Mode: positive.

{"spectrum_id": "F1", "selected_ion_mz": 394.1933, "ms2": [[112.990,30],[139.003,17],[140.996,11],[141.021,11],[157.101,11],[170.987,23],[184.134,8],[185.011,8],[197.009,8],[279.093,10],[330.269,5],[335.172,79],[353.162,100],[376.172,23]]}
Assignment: No annotation. RT = 7.5 min

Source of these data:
Source given for the study: unidentified soil organisms
Mass spectrometer: TripleTOF 5600
Method: positive mode, TripleTOF 5600
Material: soil
Title: Nitrogen deposition soil samples
